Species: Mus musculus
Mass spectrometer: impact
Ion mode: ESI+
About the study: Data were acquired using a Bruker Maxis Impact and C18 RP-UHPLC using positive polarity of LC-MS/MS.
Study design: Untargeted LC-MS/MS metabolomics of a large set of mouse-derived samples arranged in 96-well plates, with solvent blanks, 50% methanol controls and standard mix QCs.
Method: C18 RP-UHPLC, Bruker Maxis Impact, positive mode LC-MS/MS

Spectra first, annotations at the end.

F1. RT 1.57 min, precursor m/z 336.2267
[336.2264,21%][precursor]  [319.1988,3%]  [207.1172,13%]
[206.1150,100%][C12H16NO2+ (C6H14N2O lost)]  [188.1726,2%]  [171.1465,4%][C9H19N2O+ (C9H11NO2 lost)]
[149.0562,8%]  [108.0515,3%]  [107.0474,28%][C7H7O+]
[100.0745,3%]
F2. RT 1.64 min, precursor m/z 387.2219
[230.0702,4%]  [215.1389,7%][C15H19O+ (C2H12N4O5 lost)]  [201.1196,5%][C9H17N2O3+ (C8H14N2O3 lost)]
[198.1123,7%]  [188.1102,9%]  [187.1058,100%][C8H15N2O3+]
[174.1277,5%]  [173.1257,65%][C8H17N2O2+]  [170.1147,5%][C9H16NO2+]
[167.0811,5%][C8H11N2O2+]  [157.1286,10%]  [132.1002,7%][C6H14NO2+]
[120.0784,6%]  [86.0960,16%][C5H12N+]  [70.0642,12%][C4H8N+]
F3. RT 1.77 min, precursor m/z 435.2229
[288.1556,5%][C17H22NO3+ (C4H9N3O3 lost)]  [270.1165,4%]  [249.1217,9%][C13H17N2O3+ (C8H14N2O3 lost)]
[222.1301,4%]  [221.1251,20%][C12H17N2O2+]  [201.1257,5%][C14H17O+]
[199.1042,4%][C9H15N2O3+]  [188.1050,16%][C12H14NO+]  [187.1056,100%][C8H15N2O3+]
[186.0882,6%]  [181.0944,4%]  [177.1087,5%]
[176.1045,23%][C11H14NO+]  [171.1108,6%][C8H15N2O2+]  [159.0924,5%]
[155.0781,4%]  [136.0749,6%]  [120.0796,38%]
[115.0496,4%]  [110.0686,10%]  [86.0952,4%]
[70.0641,14%][C4H8N+]
F4. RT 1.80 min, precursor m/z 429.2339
[330.1634,8%][C14H24N3O6+ (C5H9NO lost)]  [314.1703,7%]  [296.1302,4%]
[295.1272,7%][C14H19N2O5+ (C5H14N2O2 lost)]  [253.1158,5%][C12H17N2O4+ (C7H16N2O3 lost)]  [229.1515,21%][C11H21N2O3+]
[225.1255,4%][C16H17O+]  [217.1155,23%][C9H17N2O4+]  [216.1400,16%]
[215.1369,100%][C10H19N2O3+]  [213.0857,6%][C9H13N2O4+]  [187.1414,7%][C9H19N2O2+]
[187.1048,9%][C8H15N2O3+]  [185.0879,14%]  [183.1463,5%][C10H19N2O+]
[175.1145,4%]  [174.0829,4%]  [169.1302,8%]
[169.0946,6%][C8H13N2O2+]  [157.0569,5%]  [110.0679,9%]
[70.0647,19%][C4H8N+]
F5. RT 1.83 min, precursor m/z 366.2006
[253.1160,8%][C12H17N2O4+ (C6H11NO lost)]  [249.1536,11%]  [241.0403,7%]
[219.1480,8%][C13H19N2O+ (C5H9NO4 lost)]  [187.0883,6%]  [166.0837,7%][C9H12NO2+]
[137.0745,12%]  [136.0731,100%]  [130.0854,8%][C6H12NO2+]
[130.0482,5%][C5H8NO3+]  [120.0788,57%]  [110.0677,6%]
[86.0949,22%][C5H12N+]
F6. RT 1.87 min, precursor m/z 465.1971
[280.1405,2%]  [279.1316,8%][C14H19N2O4+ (C7H10N2O4 lost)]  [230.0777,2%]
[187.0696,9%][C7H11N2O4+]  [160.0720,3%]  [159.0741,16%][C6H11N2O3+]
[141.0621,2%]  [137.0759,11%]  [136.0732,100%]
[120.0761,2%]  [119.0470,3%]  [116.0678,12%]
F7. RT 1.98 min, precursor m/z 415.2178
[229.1537,19%][C11H21N2O3+ (C7H10N2O4 lost)]  [202.1222,3%]  [201.1210,29%][C9H17N2O3+]
[188.1075,7%]  [187.1062,100%][C8H15N2O3+]  [187.0744,3%]
[184.0938,5%][C9H14NO3+]  [183.1090,3%]  [175.1167,4%]
[173.0912,3%]  [159.0689,4%]  [157.0929,3%]
[156.1002,8%][C8H14NO2+]  [141.0999,5%][C7H13N2O+]  [141.0636,3%]
[138.0855,4%]  [136.0720,3%]  [129.1014,3%]
[102.0539,3%]  [86.0956,11%][C5H12N+]  [70.0649,11%][C4H8N+]
F8. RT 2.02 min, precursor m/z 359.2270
[341.2157,12%][C16H29N4O4+ (H2O lost)]  [244.1607,9%]  [224.1357,11%][C11H18N3O2+ (C5H13NO3 lost)]
[215.1600,11%]  [214.1525,36%][C10H20N3O2+ (C6H11NO3 lost)]  [197.1265,66%][C10H17N2O2+ (C6H14N2O3 lost)]
[196.1430,100%][C10H18N3O+ (C6H13NO4 lost)]  [187.1068,61%][C8H15N2O3+ (C8H16N2O2 lost)]  [169.1320,20%][C9H17N2O+ (C7H14N2O4 lost)]
[152.1047,18%][C9H14NO+]  [147.1109,8%][C6H15N2O2+]  [143.1155,18%][C7H15N2O+]
[136.0714,10%]  [130.0826,6%]  [129.0996,9%][C6H13N2O+]
[129.0629,49%]  [101.0706,8%][C4H9N2O+]  [86.0951,44%][C5H12N+]
[84.0437,19%][C4H6NO+]  [83.0602,11%][C4H7N2+]  [72.0797,11%][C4H10N+]
[70.0634,10%][C4H8N+]
F9. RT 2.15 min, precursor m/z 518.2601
[518.2587,9%][precursor]  [516.2793,6%]  [350.1705,17%][C22H24NO3+ (C3H12N4O4 lost)]
[333.1638,7%]  [332.1570,19%][C17H22N3O4+ (C8H14N2O3 lost)]  [288.2024,10%]
[287.1423,4%]  [261.1193,5%]  [244.1262,5%][C10H18N3O4+]
[235.1075,4%]  [234.1215,8%][C12H16N3O2+]  [233.1273,6%][C13H17N2O2+]
[188.1090,8%]  [187.1053,96%][C8H15N2O3+]  [175.1162,5%][C6H15N4O2+]
[170.0984,9%]  [169.0948,100%][C8H13N2O2+]  [159.0899,3%]
[158.0918,4%]  [141.0998,48%][C7H13N2O+]  [136.0725,32%]
[70.0653,6%][C4H8N+]
F10. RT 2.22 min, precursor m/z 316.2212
[316.2231,4%][precursor]  [217.1509,4%]  [213.1275,4%]
[201.1180,5%]  [175.1173,4%]  [174.1306,9%]
[173.1256,100%][C8H17N2O2+ (C7H13NO2 lost)]  [171.1482,20%][C9H19N2O+ (C6H11NO3 lost)]  [167.1151,10%][C9H15N2O+ (C6H15NO3 lost)]
[159.0901,6%][C10H11N2+ (C5H19NO4 lost)]  [156.0754,6%][C6H10N3O2+ (C9H20O2 lost)]  [149.0566,5%]
[139.1180,4%]  [136.0716,7%]  [128.1057,24%][C7H14NO+ (C8H16N2O3 lost)]
[120.0761,4%]  [110.0707,9%][C5H8N3+]  [98.0568,5%]
[86.0953,51%][C5H12N+]  [84.0816,7%]  [72.0797,15%][C4H10N+]
[70.0638,5%][C4H8N+]
F11. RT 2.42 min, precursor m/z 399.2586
[229.1518,2%]  [199.1785,20%][C11H23N2O+]  [174.0932,9%]
[173.0899,100%][C7H13N2O3+]  [110.0689,4%][C5H8N3+]  [87.0986,2%]
[86.0952,26%][C5H12N+]  [70.0643,8%][C4H8N+]
F12. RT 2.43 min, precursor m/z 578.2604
[430.2093,8%]  [429.2088,37%]  [412.1809,15%]
[402.2008,9%]  [401.2132,30%]  [384.1862,35%]
[317.1104,18%]  [316.1240,100%]  [299.0957,9%][C11H15N4O6+]
[297.1534,8%]  [288.1281,23%]  [272.1019,8%]
[271.1030,48%]  [250.1153,11%][C12H16N3O3+]  [240.1333,14%]
[229.0909,22%]  [203.0991,9%]  [202.0804,34%]
[200.1373,14%][C9H18N3O2+]  [172.0692,19%][C6H10N3O3+]  [157.0588,9%][C6H9N2O3+]
[145.0581,39%]
F13. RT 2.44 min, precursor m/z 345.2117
[201.1215,48%][C9H17N2O3+ (C6H12N2O2 lost)]  [200.1366,80%][C9H18N3O2+ (C6H11NO3 lost)]  [186.1220,37%][C8H16N3O2+ (C7H13NO3 lost)]
[183.1107,47%][C9H15N2O2+ (C6H14N2O3 lost)]  [173.1249,11%]  [169.0955,17%][C8H13N2O2+ (C7H16N2O3 lost)]
[166.0839,17%][C9H12NO2+ (C6H17N3O3 lost)]  [156.0991,22%]  [155.1155,87%][C8H15N2O+ (C7H14N2O4 lost)]
[142.1026,10%]  [141.0997,100%][C7H13N2O+]  [138.0890,20%][C8H12NO+]
[132.0994,11%]  [127.0842,26%][C6H11N2O+]  [118.0841,17%][C5H12NO2+]
[113.1048,16%][C6H13N2+]  [110.0686,37%]  [110.0212,12%]
[98.0224,12%][C4H4NO2+]  [87.0542,12%][C3H7N2O+]  [86.0955,78%][C5H12N+]
[72.0798,20%][C4H10N+]
F14. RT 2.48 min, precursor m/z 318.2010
[288.1994,3%]  [231.1687,7%][C11H23N2O3+ (C3H5NO2 lost)]  [201.1214,5%][C9H17N2O3+ (C5H11NO2 lost)]
[175.1155,3%]  [174.1277,6%]  [173.1264,100%][C8H17N2O2+ (C6H11NO3 lost)]
[159.1124,3%]  [158.0887,3%]  [156.1002,2%]
[156.0747,3%]  [147.1085,2%]  [136.0733,10%]
[129.1014,3%]  [128.1044,13%][C7H14NO+ (C7H14N2O4 lost)]  [120.0790,7%]
[110.0693,8%][C5H8N3+]  [87.0981,3%]  [87.0540,4%]
[86.0950,36%][C5H12N+]  [72.0800,3%]  [70.0650,3%]
[60.0455,3%]
F15. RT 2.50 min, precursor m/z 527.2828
[342.1630,26%][C15H24N3O6+ (C8H15N3O2 lost)]  [326.1907,10%]  [325.1843,80%]
[309.1624,21%]  [308.1587,99%]  [307.1735,23%]
[267.1529,13%]  [266.1486,100%]  [245.1102,24%]
[230.1115,28%][C9H16N3O4+]  [220.1421,32%][C12H18N3O+]  [213.0838,14%][C9H13N2O4+]
[212.1013,36%][C9H14N3O3+]  [204.1038,13%]  [203.0988,63%]
[201.1202,17%][C9H17N2O3+]  [195.0745,42%][C9H11N2O3+]  [187.1059,20%][C8H15N2O3+]
[125.0689,17%][C6H9N2O+]  [110.0693,18%][C5H8N3+]  [86.0960,18%][C5H12N+]
[70.0644,15%][C4H8N+]
F16. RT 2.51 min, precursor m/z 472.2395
[245.1269,18%][C14H17N2O2+]  [245.0721,15%]  [244.1267,100%][C10H18N3O4+]
[244.0930,11%][C14H14NO3+]  [243.1329,29%][C11H19N2O4+]  [229.1543,21%]
[226.1129,10%][C5H16N5O5+]  [217.0800,27%][C8H13N2O5+]  [216.0936,9%]
[215.1373,22%][C10H19N2O3+]  [215.0980,19%][C4H15N4O6+]  [201.1216,51%][C9H17N2O3+]
[199.0668,13%]  [197.1233,15%][C5H17N4O4+]  [187.1046,22%][C8H15N2O3+]
[183.1103,8%][C9H15N2O2+]  [169.0926,10%]  [159.1144,9%][C12H15+]
[155.0800,52%][C7H11N2O2+]  [141.0982,13%]  [132.1000,12%][C6H14NO2+]
[70.0644,17%][C4H8N+]
F17. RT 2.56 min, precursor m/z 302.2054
[231.1680,10%][C11H23N2O3+ (C3H5NO lost)]  [201.1216,6%][C9H17N2O3+ (C5H11NO lost)]  [189.1243,6%][C13H17O+ (CH11N3O3 lost)]
[175.1139,6%]  [159.0867,11%]  [157.1314,46%][C8H17N2O+ (C6H11NO3 lost)]
[156.1034,5%]  [156.0702,6%]  [147.1087,10%]
[136.0714,11%]  [130.0851,11%][C6H12NO2+ (C8H16N2O2 lost)]  [130.0647,6%][C9H8N+ (C5H20N2O4 lost)]
[129.0995,9%][C6H13N2O+ (C8H15NO3 lost)]  [120.0781,19%]  [118.0835,12%]
[116.0708,5%]  [110.0704,24%][C5H8N3+ (C9H20O4 lost)]  [103.0515,6%]
[87.0976,9%]  [86.0954,100%][C5H12N+]  [84.0796,5%][C5H10N+]
[72.0789,5%][C4H10N+]
F18. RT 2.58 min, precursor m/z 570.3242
[570.3226,6%][precursor]  [356.1917,15%][C15H26N5O5+]  [329.1984,4%]
[328.1956,19%]  [311.1698,7%]  [286.1712,3%]
[285.1540,11%]  [258.1259,3%]  [257.1573,4%][C11H21N4O3+]
[257.1222,26%]  [254.1480,8%][C12H20N3O3+]  [229.1270,16%][C9H17N4O3+]
[228.1307,5%][C10H18N3O3+]  [216.1402,11%]  [215.1366,100%][C10H19N2O3+]
[186.0849,15%][C7H12N3O3+]  [183.1099,9%][C9H15N2O2+]  [169.1316,3%]
[157.0940,6%]  [155.0779,4%]  [129.0638,4%]
[70.0646,4%][C4H8N+]
F19. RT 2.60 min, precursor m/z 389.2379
[261.0846,10%]  [254.1491,13%]  [244.1643,11%]
[231.1672,24%][C11H23N2O3+ (C6H10N2O3 lost)]  [226.1524,19%][C11H20N3O2+ (C6H13NO4 lost)]  [215.1354,12%][C10H19N2O3+ (C7H14N2O3 lost)]
[213.0840,9%][C9H13N2O4+ (C8H20N2O2 lost)]  [201.1218,13%][C9H17N2O3+ (C8H16N2O3 lost)]  [187.1413,25%][C9H19N2O2+]
[173.0897,10%][C7H13N2O3+]  [167.0793,12%][C8H11N2O2+]  [165.0984,14%]
[159.0738,16%][C6H11N2O3+]  [147.1102,9%][C6H15N2O2+]  [141.0634,57%][C6H9N2O2+]
[136.0718,18%]  [131.0799,37%][C5H11N2O2+]  [129.0987,23%]
[120.0782,28%]  [113.0671,24%]  [110.0697,14%][C5H8N3+]
[86.0953,100%][C5H12N+]
F20. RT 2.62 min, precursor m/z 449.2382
[350.1701,4%]  [279.1321,12%][C14H19N2O4+ (C8H14N2O2 lost)]  [263.1379,7%]
[219.1473,19%][C13H19N2O+]  [217.1166,19%][C9H17N2O4+]  [217.0788,5%][C8H13N2O5+]
[207.1105,10%][C11H15N2O2+]  [204.1022,8%]  [203.1004,100%][C8H15N2O4+]
[201.1201,8%][C9H17N2O3+]  [198.0852,8%][C8H12N3O3+]  [189.0852,6%][C7H13N2O4+]
[188.0996,6%][C7H14N3O3+]  [187.1045,4%][C8H15N2O3+]  [173.1253,4%][C8H17N2O2+]
[171.0729,6%]  [143.0794,4%]  [136.0733,4%]
[121.0818,4%]  [120.0786,44%]  [86.0959,6%][C5H12N+]
[70.0642,10%][C4H8N+]
F21. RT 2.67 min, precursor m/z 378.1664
[343.1293,20%]  [301.1170,46%][C16H17N2O4+ (C2H7NO2 lost)]  [263.1362,88%][C14H19N2O3+ (C4H5NO3 lost)]
[247.1102,16%]  [227.1151,17%][C14H15N2O+ (C4H9NO5 lost)]  [213.0847,13%][C9H13N2O4+ (C9H11NO2 lost)]
[201.1213,70%][C9H17N2O3+ (C9H7NO3 lost)]  [196.0594,13%][C9H10NO4+ (C9H14N2O2 lost)]  [185.0894,100%][C8H13N2O3+ (C10H11NO3 lost)]
[167.0813,16%]  [166.0834,26%][C9H12NO2+]  [159.0869,13%]
[158.0923,16%]  [156.0994,17%][C8H14NO2+]  [136.0728,29%]
[129.1002,18%][C6H13N2O+]  [125.0688,42%][C6H9N2O+]  [120.0786,63%]
[110.0693,15%][C5H8N3+]  [104.0511,18%]  [86.0953,30%][C5H12N+]
[70.0647,55%][C4H8N+]
F22. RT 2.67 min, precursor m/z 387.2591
[244.1639,13%][C11H22N3O3+ (C7H13NO2 lost)]  [217.1516,17%][C10H21N2O3+ (C8H14N2O2 lost)]  [201.1189,14%]
[195.0754,11%][C9H11N2O3+ (C9H24N2O2 lost)]  [173.1262,17%][C8H17N2O2+]  [171.1504,9%]
[171.1115,34%][C8H15N2O2+]  [167.0793,9%][C8H11N2O2+]  [159.0729,22%]
[147.1111,20%][C6H15N2O2+]  [143.1151,100%][C7H15N2O+]  [136.0742,30%]
[131.0792,17%][C5H11N2O2+]  [130.0848,23%][C6H12NO2+]  [130.0651,9%][C9H8N+]
[129.0992,19%]  [126.0903,34%][C7H12NO+]  [120.0784,22%]
[116.0690,25%][C5H10NO2+]  [110.0708,16%][C5H8N3+]  [86.0954,52%][C5H12N+]
[84.0792,22%][C5H10N+]
F23. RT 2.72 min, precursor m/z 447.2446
[316.1469,20%][C13H22N3O6+ (C6H13NO2 lost)]  [229.1171,55%][C10H17N2O4+]  [219.1319,36%][C9H19N2O4+]
[215.1363,21%][C10H19N2O3+]  [203.1010,24%][C8H15N2O4+]  [201.1209,100%][C9H17N2O3+]
[187.1431,26%][C9H19N2O2+]  [187.1031,25%]  [187.0695,20%][C7H11N2O4+]
[183.1103,24%][C9H15N2O2+]  [175.0701,19%][C6H11N2O4+]  [173.1267,32%][C8H17N2O2+]
[166.0821,18%]  [159.0756,28%][C6H11N2O3+]  [157.0949,21%][C7H13N2O2+]
[136.0728,19%]  [132.1017,28%][C6H14NO2+]  [129.1003,56%][C6H13N2O+]
[120.0781,52%]  [102.0521,23%]  [86.0949,84%][C5H12N+]
[72.0803,21%][C4H10N+]
F24. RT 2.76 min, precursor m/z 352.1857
[255.1452,6%][C16H19N2O+ (CH7NO4 lost)]  [207.1093,56%][C11H15N2O2+ (C6H11NO3 lost)]  [194.0974,8%]
[193.0960,23%][C10H13N2O2+ (C7H13NO3 lost)]  [175.1176,16%]  [170.0563,7%]
[162.0899,18%][C10H12NO+ (C7H14N2O4 lost)]  [159.0902,11%][C10H11N2+ (C7H15NO5 lost)]  [147.1112,8%][C6H15N2O2+]
[144.0791,18%][C10H10N+]  [137.0754,10%]  [136.0733,90%]
[132.0766,7%]  [130.0617,9%]  [129.1011,11%][C6H13N2O+]
[121.0822,10%]  [120.0789,100%]  [116.0679,8%]
[110.0689,11%][C5H8N3+]  [86.0945,14%][C5H12N+]  [84.0793,10%][C5H10N+]
[70.0652,6%][C4H8N+]
F25. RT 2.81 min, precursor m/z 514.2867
[514.2880,41%]  [416.2217,31%]  [415.2181,100%]
[383.1882,14%][C17H27N4O6+ (C6H13NO2 lost)]  [318.1634,12%][C13H24N3O6+ (C10H16N2O2 lost)]  [302.1387,12%]
[285.1272,16%]  [284.1219,94%][C12H18N3O5+]  [256.1273,20%][C11H18N3O4+]
[243.1307,28%][C11H19N2O4+]  [229.1531,26%][C11H21N2O3+]  [197.1257,28%][C10H17N2O2+]
[187.0697,19%][C7H11N2O4+]  [185.0889,10%]  [169.1320,21%][C9H17N2O+]
[159.0744,13%][C6H11N2O3+]  [155.0799,54%][C7H11N2O2+]  [132.0978,11%]
[127.0838,16%]  [110.0695,10%][C5H8N3+]  [86.0957,10%][C5H12N+]
[70.0656,13%][C4H8N+]

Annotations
F1 (336.2267): Ion C18H30N3O3+, likely [M+H]+ of C18H29N3O3; structure open. Likely class: Phenols.
Possible structures for C18H29N3O3 [M+H]+ (probability): CC(=O)NCCCCNCCCNC(=O)CCc1ccc(O)cc1 (in silico): 0.22 | none of these: 0.78
F2 (387.2219): Ion C17H31N4O6+, likely [M+H]+ of C17H30N4O6; structure open. Confidence 0.93.
Possible structures for C17H30N4O6 [M+H]+ (probability): CC(NC(=O)C1CCCN1C(=O)C(NC(=O)C(N)C(C)O)C(C)C)C(=O)O (in silico): 0.21 | none of these: 0.79
F3 (435.2229): Ion C21H31N4O6+, likely [M+H]+ of C21H30N4O6; structure open. Likely class: Polypeptides. Confidence 0.98.
Possible structures for C21H30N4O6 [M+H]+ (probability): CC(NC(=O)C1CCCN1C(=O)C(NC(=O)C(N)Cc1ccccc1)C(C)O)C(=O)O (in silico): 0.21 | none of these: 0.79
F4 (429.2339): Ion C19H33N4O7+, likely [M+H]+ of C19H32N4O7; structure open. Likely class: Polypeptides.
Possible structures for C19H32N4O7 [M+H]+ (probability): CC(C)C(N)C(=O)NC(CC(=O)O)C(=O)N1CCCC1C(=O)NC(C(=O)O)C(C)C (in silico): 0.16 | none of these: 0.84
F5 (366.2006): Ion C18H28N3O5+, likely [M+H]+ of C18H27N3O5; structure open.
F6 (465.1971): Ion C21H29N4O8+, likely [M+H]+ of C21H28N4O8; structure open.
F7 (415.2178): Ion C18H31N4O7+, likely [M+H]+ of C18H30N4O7; structure open. Likely class: Polypeptides.
Possible structures for C18H30N4O7 [M+H]+ (probability): CCC(C)C(NC(=O)C(N)CC(=O)O)C(=O)N1CCCC1C(=O)NC(C)C(=O)O (in silico): 0.08 | CC(C)CC(NC(=O)C(N)CC(=O)O)C(=O)N1CCCC1C(=O)NC(C)C(=O)O (in silico): 0.04 | none of these: 0.88
F8 (359.2270): Ion C16H31N4O5+, likely [M+H]+ of C16H30N4O5; structure open.
F9 (518.2601): Ion C25H36N5O7+, likely [M+H]+ of C25H35N5O7; structure open. Likely class: Polypeptides. Confidence 0.95.
Possible structures for C25H35N5O7 [M+H]+ (probability): CC(N)C(=O)N1CCCC1C(=O)NC(Cc1ccc(O)cc1)C(=O)N1CCCC1C(=O)NC(C)C(=O)O (in silico): 0.08 | CC(NC(=O)C1CCCN1C(=O)C(C)NC(=O)C1CCCN1C(=O)C(N)Cc1ccc(O)cc1)C(=O)O (in silico): 0.03 | none of these: 0.89
F10 (316.2212): Ion C15H30N3O4+, likely [M+H]+ of C15H29N3O4; structure open.
F11 (399.2586): Ion C19H35N4O5+, likely [M+H]+ of C19H34N4O5; structure open.
F12 (578.2604): Ion C22H40N7O9S+, likely [M+H]+ of C22H39N7O9S; structure open. Likely class: Polypeptides.
F13 (345.2117): Ion C15H29N4O5+, likely [M+H]+ of C15H28N4O5; structure open.
Possible structures for C15H28N4O5 [M+H]+ (probability): Asn-Val-Leu, CC(C)CC(NC(=O)C(NC(=O)C(N)CC(N)=O)C(C)C)C(=O)O: 0.19 | Asn-Val-Ile, CCC(C)C(NC(=O)C(NC(=O)C(N)CC(N)=O)C(C)C)C(=O)O: 0.05 | none of these: 0.76
F14 (318.2010): Ion C14H28N3O5+, likely [M+H]+ of C14H27N3O5; structure open.
Possible structures for C14H27N3O5 [M+H]+ (probability): Ser-Leu-Val, CC(C)CC(NC(=O)C(N)CO)C(=O)NC(C(=O)O)C(C)C: 0.19 | Ser-Ile-Val, CCC(C)C(NC(=O)C(N)CO)C(=O)NC(C(=O)O)C(C)C: 0.11 | none of these: 0.70
F15 (527.2828): Ion C23H39N6O8+, likely [M+H]+ of C23H38N6O8; structure open.
Possible structures for C23H38N6O8 [M+H]+ (probability): CC(C)CC(NC(=O)C1CCCN1C(=O)C(N)CC(N)=O)C(=O)N1CCCC1C(=O)NC(CO)C(=O)O (in silico): 0.07 | CCC(C)C(NC(=O)C1CCCN1C(=O)C(N)CC(N)=O)C(=O)N1CCCC1C(=O)NC(CO)C(=O)O (in silico): 0.04 | none of these: 0.89
F16 (472.2395): Ion formula C20H34N5O8+; adduct and structure open. Likely class: Polypeptides.
F17 (302.2054): Ion C14H28N3O4+, likely [M+H]+ of C14H27N3O4; structure open.
Possible structures for C14H27N3O4 [M+H]+ (probability): Ala-Ile-Val, CCC(C)C(NC(=O)C(C)N)C(=O)NC(C(=O)O)C(C)C: 0.10 | Ala-Leu-Val, CC(C)CC(NC(=O)C(C)N)C(=O)NC(C(=O)O)C(C)C: 0.05 | none of these: 0.85
F18 (570.3242): Ion C25H44N7O8+, likely [M+H]+ of C25H43N7O8; structure open. Likely class: Polypeptides. Confidence 0.92.
Possible structures for C25H43N7O8 [M+H]+ (probability): CC(N)C(=O)NCC(=O)NCC(=O)NC(C)C(=O)NC(C(=O)N1CCCC1C(=O)NC(C(=O)O)C(C)C)C(C)C (in silico): 0.07 | CC(NC(=O)CN)C(=O)NCC(=O)NC(C)C(=O)NC(C(=O)N1CCCC1C(=O)NC(C(=O)O)C(C)C)C(C)C (in silico): 0.03 | none of these: 0.90
F19 (389.2379): Ion C17H33N4O6+, likely [M+H]+ of C17H32N4O6; structure open. Confidence 0.92.
Possible structures for C17H32N4O6 [M+H]+ (probability): CC(C)CC(NC(=O)C(NC(=O)CN)C(C)O)C(=O)NC(C(=O)O)C(C)C (in silico): 0.11 | CCC(C)C(NC(=O)C(NC(=O)CN)C(C)O)C(=O)NC(C(=O)O)C(C)C (in silico): 0.03 | none of these: 0.86
F20 (449.2382): Ion C22H33N4O6+, likely [M+H]+ of C22H32N4O6; structure open. Likely class: Polypeptides. Confidence 0.95.
Possible structures for C22H32N4O6 [M+H]+ (probability): CC(C)C(N)C(=O)NC(Cc1ccccc1)C(=O)N1CCCC1C(=O)NC(CO)C(=O)O (in silico): 0.08 | CC(C)C(NC(=O)C(N)Cc1ccccc1)C(=O)N1CCCC1C(=O)NC(CO)C(=O)O (in silico): 0.07 | none of these: 0.85
F21 (378.1664): Ion C18H24N3O6+, likely [M+H]+ of C18H23N3O6; structure open.
Possible structures for C18H23N3O6 [M+H]+ (probability): Asp-Pro-Phe, NC(CC(=O)O)C(=O)N1CCCC1C(=O)NC(Cc1ccccc1)C(=O)O: 0.53 | none of these: 0.47
F22 (387.2591): Ion C18H35N4O5+, likely [M+H]+ of C18H34N4O5; structure open. Likely class: Polypeptides.
Possible structures for C18H34N4O5 [M+H]+ (probability): CC(N)C(=O)NC(C(=O)NC(C(=O)NC(C(=O)O)C(C)C)C(C)C)C(C)C (in silico): 0.04 | CCC(C)C(NC(=O)CN)C(=O)NC(C(=O)NC(C(=O)O)C(C)C)C(C)C (in silico): 0.03 | CC(C)CC(NC(=O)CN)C(=O)NC(C(=O)NC(C(=O)O)C(C)C)C(C)C (in silico): 0.03 | none of these: 0.90
F23 (447.2446): Ion C19H35N4O8+, likely [M+H]+ of C19H34N4O8; structure open. Likely class: Polypeptides. Confidence 0.96.
F24 (352.1857): Ion C17H26N3O5+, likely [M+H]+ of C17H25N3O5; structure open. Confidence 0.97.
F25 (514.2867): Ion C23H40N5O8+, likely [M+H]+ of C23H39N5O8; structure open.
